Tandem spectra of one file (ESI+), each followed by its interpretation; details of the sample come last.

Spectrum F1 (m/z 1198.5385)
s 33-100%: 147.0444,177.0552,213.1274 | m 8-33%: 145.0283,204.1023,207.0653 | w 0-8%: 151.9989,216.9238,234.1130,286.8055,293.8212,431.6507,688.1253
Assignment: No confident match or formula. Elutes at 211 s.

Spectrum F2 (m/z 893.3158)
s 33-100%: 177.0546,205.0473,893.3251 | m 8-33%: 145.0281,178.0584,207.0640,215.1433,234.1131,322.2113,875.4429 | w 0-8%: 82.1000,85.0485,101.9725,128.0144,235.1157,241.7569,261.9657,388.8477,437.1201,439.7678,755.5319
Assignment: Unassigned. Elutes at 211 s.

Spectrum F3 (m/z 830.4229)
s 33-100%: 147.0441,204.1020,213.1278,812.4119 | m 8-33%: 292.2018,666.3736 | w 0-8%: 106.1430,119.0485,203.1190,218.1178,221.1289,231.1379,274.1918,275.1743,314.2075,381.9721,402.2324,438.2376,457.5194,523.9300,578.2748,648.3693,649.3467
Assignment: Unknown. Elutes at 213 s.

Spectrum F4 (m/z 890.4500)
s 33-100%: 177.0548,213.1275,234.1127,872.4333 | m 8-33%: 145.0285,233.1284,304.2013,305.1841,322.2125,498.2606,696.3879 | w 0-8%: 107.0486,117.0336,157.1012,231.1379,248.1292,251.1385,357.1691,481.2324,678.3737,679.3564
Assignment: Not annotated. Elutes at 214 s.

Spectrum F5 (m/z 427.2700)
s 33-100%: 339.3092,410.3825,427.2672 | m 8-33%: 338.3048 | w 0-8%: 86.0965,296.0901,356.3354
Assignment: No confident match or formula. Elutes at 216 s.

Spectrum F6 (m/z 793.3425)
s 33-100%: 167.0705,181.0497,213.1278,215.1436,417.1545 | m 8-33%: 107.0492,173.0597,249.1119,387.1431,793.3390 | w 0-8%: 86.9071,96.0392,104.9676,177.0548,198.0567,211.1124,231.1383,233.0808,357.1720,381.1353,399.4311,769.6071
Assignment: Unknown. Elutes at 217 s.

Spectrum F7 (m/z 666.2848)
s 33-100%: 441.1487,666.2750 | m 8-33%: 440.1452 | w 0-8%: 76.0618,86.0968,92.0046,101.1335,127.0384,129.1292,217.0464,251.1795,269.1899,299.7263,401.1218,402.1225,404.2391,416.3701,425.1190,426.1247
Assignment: No annotation. Elutes at 218 s.

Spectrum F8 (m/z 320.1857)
s 33-100%: 213.1276 [C15H17O+],231.1383 [C15H19O2+ loss of C3H7NO2] | m 8-33%: 185.1328 [C14H17+] | w 0-8%: 76.9290,116.9339,143.0855 [C11H11+],157.1010
Assignment: The ion is C18H26NO4+. Elutes at 219 s.

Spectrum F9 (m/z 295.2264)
s 33-100%: 81.0701 [C6H9+],93.0699 [C7H9+],95.0856 [C7H11+],99.0805 [C6H11O+],151.1119 [C10H15O+],277.2159 [C18H29O2+ loss of H2O],295.2261 [C18H31O3+ precursor] | m 8-33%: 79.0545 [C6H7+],83.0858 [C6H11+],91.0542 [C7H7+],97.1012 [C7H13+],105.0699 [C8H9+],107.0856 [C8H11+],109.1012 [C8H13+],111.0805 [C7H11O+],119.0855 [C9H11+],121.1012 [C9H13+],125.0962 [C8H13O+],133.1013 [C10H13+],135.1170 [C10H15+],147.1169 [C11H15+],149.1327 [C11H17+],161.1328 [C12H17+],163.1119 [C11H15O+],165.1276 [C11H17O+],179.1430 [C12H19O+],189.1121,259.2051 [C18H27O+ loss of 2 H2O]
Assignment: The ion is C18H31O3+. Class: Fatty Acyls. Possibly formed in the source. Elutes at 228 s.

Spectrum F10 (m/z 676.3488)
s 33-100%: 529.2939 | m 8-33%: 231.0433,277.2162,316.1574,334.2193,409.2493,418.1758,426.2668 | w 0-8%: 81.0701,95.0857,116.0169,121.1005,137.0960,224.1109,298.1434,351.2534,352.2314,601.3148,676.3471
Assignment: Unknown. Elutes at 235 s.

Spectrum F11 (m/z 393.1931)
s 33-100%: 213.1275 [C15H17O+],231.1381 [C15H19O2+],375.1811 [C21H27O6+ loss of H2O] | m 8-33%: 185.1325 [C14H17+],393.1960 | w 0-8%: 81.0336 [C5H5O+],109.0278 [C6H5O2+],109.0639,143.0854 [C11H11+],157.1010 [C12H13+],215.1061 [C14H15O2+],249.1472,326.9676,357.1696 [C21H25O5+ loss of 2 H2O],376.7171
Assignment: The ion is C21H29O7+. Elutes at 237 s.

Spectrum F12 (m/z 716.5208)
s 33-100%: 575.5042 [C37H67O4+] | m 8-33%: 81.0700 [C6H9+],95.0855 [C7H11+],109.1016 [C8H13+] | w 0-8%: 83.0858,85.1012 [C6H13+],86.0966,88.9496,93.0700 [C7H9+],97.1016,121.1013,123.1167 [C9H15+],133.1015,158.9324,177.0549 [C10H9O3+],318.7065,447.3465
Assignment: PE 34:2, C39H74NO8P, [M+H]+; phosphatidylethanolamine by its class-specific fragments. Elutes at 238 s.

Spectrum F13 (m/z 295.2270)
s 33-100%: 81.0700 [C6H9+],93.0699 [C7H9+],151.1124 [C10H15O+],277.2160 [C18H29O2+ loss of H2O],295.2257 [C18H31O3+ precursor] | m 8-33%: 79.0542 [C6H7+],83.0858 [C6H11+],95.0856 [C7H11+],97.1014 [C7H13+],99.0805 [C6H11O+],105.0701 [C8H9+],107.0858 [C8H11+],109.1013 [C8H13+],111.0804 [C7H11O+],119.0855 [C9H11+],121.1014 [C9H13+],125.0962 [C8H13O+],133.1014 [C10H13+],135.1171 [C10H15+],136.0755,161.1323 [C12H17+],165.1274 [C11H17O+] | w 0-8%: 91.0542 [C7H7+],107.0494 [C7H7O+],147.1169 [C11H15+],179.1433 [C12H19O+],189.1120,259.2053 [C18H27O+ loss of 2 H2O]
Assignment: The ion is C18H31O3+. Class: Fatty Acyls. Elutes at 241 s.

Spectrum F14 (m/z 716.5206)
s 33-100%: 575.5035 [C37H67O4+] | m 8-33%: 81.0701 [C6H9+],95.0855 [C7H11+],109.1011 [C8H13+] | w 0-8%: 83.0857 [C6H11+],85.1006,90.8940,123.1164 [C9H15+],132.9688,453.6642,487.1950,519.7355,575.4139
Assignment: phosphatidylethanolamine; PE 34:2; C39H74NO8P; [M+H]+. Elutes at 244 s.

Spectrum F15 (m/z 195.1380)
s 33-100%: 79.0544 [C6H7+],81.0700 [C6H9+],93.0699 [C7H9+],95.0855 [C7H11+],107.0855 [C8H11+ loss of C4H8O2],133.1012 [C10H13+ loss of C2H6O2],135.1167 [C10H15+ loss of C2H4O2],149.1326 [C11H17+ loss of CH2O2],195.1381 [C12H19O2+ precursor] | m 8-33%: 81.0337 [C5H5O+],83.0492 [C5H7O+],83.0857 [C6H11+],91.0542 [C7H7+],95.0489 [C6H7O+],97.0648 [C6H9O+ loss of C6H10O],105.0697 [C8H9+ loss of C4H10O2],111.0806 [C7H11O+ loss of C5H8O],117.0698 [C9H9+ loss of C3H10O2],121.0648 [C8H9O+ loss of C4H10O],121.1012 [C9H13+ loss of C3H6O2],131.0856 [C10H11+ loss of C2H8O2],135.0440,135.0809 [C9H11O+ loss of C3H8O],136.0476,159.1168 [C12H15+ loss of 2 H2O],177.1274 [C12H17O+ loss of H2O] | w 0-8%: 109.1012 [C8H13+ loss of C4H6O2],150.0556
Assignment: The ion is C12H19O2+. Elutes at 247 s.

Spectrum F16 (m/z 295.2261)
s 33-100%: 111.0804 [C7H11O+],277.2157 [C18H29O2+ loss of H2O],295.2254 [C18H31O3+ precursor] | m 8-33%: 79.0544 [C6H7+],81.0701 [C6H9+],83.0856 [C6H11+],91.0542 [C7H7+],93.0701 [C7H9+],95.0492 [C6H7O+],95.0856 [C7H11+],97.1010 [C7H13+],99.0801 [C6H11O+],105.0701 [C8H9+],107.0855 [C8H11+],109.1013 [C8H13+],119.0858 [C9H11+],121.1013 [C9H13+],125.0958 [C8H13O+],133.1010 [C10H13+],135.1166 [C10H15+],137.0963 [C9H13O+],147.1173 [C11H15+],149.1323 [C11H17+],151.1119 [C10H15O+],161.1322 [C12H17+],165.1277 [C11H17O+],179.1429 [C12H19O+],249.2211 [C17H29O+ loss of CH2O2]
Assignment: The ion is C18H31O3+. Elutes at 247 s.

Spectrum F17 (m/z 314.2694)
s 33-100%: 296.2578 [C18H34NO2+ loss of H2O],314.2683 [C18H36NO3+ precursor] | m 8-33%: 81.0700 [C6H9+],278.2472 [C18H32NO+ loss of 2 H2O] | w 0-8%: 79.0544 [C6H7+],83.0856 [C6H11+],93.0699 [C7H9+],95.0856 [C7H11+],97.1012 [C7H13+],107.0855 [C8H11+],109.1011 [C8H13+],121.1014 [C9H13+],123.1166 [C9H15+],125.0964,135.1167 [C10H15+],139.1114 [C9H15O+],141.1275,170.1174,182.1541 [C11H20NO+],251.2367 [C17H31O+ loss of CH5NO2],278.2195,279.2318 [C18H31O2+ loss of H2O + NH3]
Assignment: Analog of FA 18:2;O; mass difference +17.0265, +H3N. That gives C18H36NO3+. The formula is firmer than the structure. Elutes at 248 s.

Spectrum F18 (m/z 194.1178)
s 33-100%: 135.0440 [C8H7O2+ loss of C3H9N],194.1176 [C11H16NO2+ precursor] | w 0-8%: 95.0492 [C6H7O+ loss of C5H9NO],107.0492 [C7H7O+ loss of C4H9NO],110.0601 [C6H8NO+ loss of C5H8O],149.0468,149.0598,162.0626,166.0500
Assignment: The ion is C11H16NO2+. Possibly formed in the source. Elutes at 248 s.

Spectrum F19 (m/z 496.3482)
s 33-100%: 206.1025 [C8H16NO5+],442.3165 [C24H44NO6+ loss of 3 H2O],460.3271 [C24H46NO7+ loss of 2 H2O],478.3376 [C24H48NO8+ loss of H2O],496.3487 [C24H50NO9+ precursor] | m 8-33%: 81.0336 [C5H5O+],84.0445 [C4H6NO+],86.0601 [C4H8NO+],97.0285 [C5H5O2+],98.0602 [C5H8NO+],102.0551 [C4H8NO2+],126.0552 [C6H8NO2+],140.0707 [C7H10NO2+],144.0656 [C6H10NO3+],168.0656 [C8H10NO3+],170.0813 [C8H12NO3+],186.0762 [C8H12NO4+],188.0918 [C8H14NO4+],204.0868 [C8H14NO5+],316.2854 [C18H38NO3+],322.2744,340.2847,358.2961 [C20H40NO4+],382.2959 [C22H40NO4+],400.3058 [C22H42NO5+ loss of C2H8O4],412.3068 [C23H42NO5+ loss of CH8O4],424.3053 [C24H42NO5+ loss of H8O4] | w 0-8%: 156.0657 [C7H10NO3+]
Assignment: Ion C24H50NO9+, likely [M+H]+ of C24H49NO9; structure open. Elutes at 250 s.

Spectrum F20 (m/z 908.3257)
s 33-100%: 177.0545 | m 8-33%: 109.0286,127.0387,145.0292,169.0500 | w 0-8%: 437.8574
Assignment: No annotation. Elutes at 252 s.

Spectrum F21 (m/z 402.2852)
s 33-100%: 106.0499 [C3H8NO3+] | m 8-33%: 81.0702 [C6H9+],88.0393 [C3H6NO2+],95.0855 [C7H11+],279.2330 [C18H31O2+],366.2638 | w 0-8%: 83.0857 [C6H11+],93.0698 [C7H9+],107.0853 [C8H11+],109.1011 [C8H13+],121.1007 [C9H13+],123.1169 [C9H15+],131.0857,135.1167 [C10H15+],149.1324 [C11H17+],161.1326,261.2211,384.2740 [C21H38NO5+ loss of H2O]
Assignment: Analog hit: FA 17:1 amide of serine | [M+H]+ | delta +46.0055 | +CH2O2. That gives C21H39NO6 ([M+H]+). The link is tentative. Elutes at 253 s.

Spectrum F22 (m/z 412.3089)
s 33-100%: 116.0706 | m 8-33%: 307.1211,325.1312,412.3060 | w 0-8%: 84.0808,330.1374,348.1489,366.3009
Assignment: Unassigned. Elutes at 254 s.

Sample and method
Source: Zea mays, Bacillus subtilis
Instrument: Q-Exactive
Preparation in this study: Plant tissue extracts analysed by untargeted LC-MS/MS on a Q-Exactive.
Sample metadata: time: time point T3; material: seed
Data set: Corn Time Laps II
Accession: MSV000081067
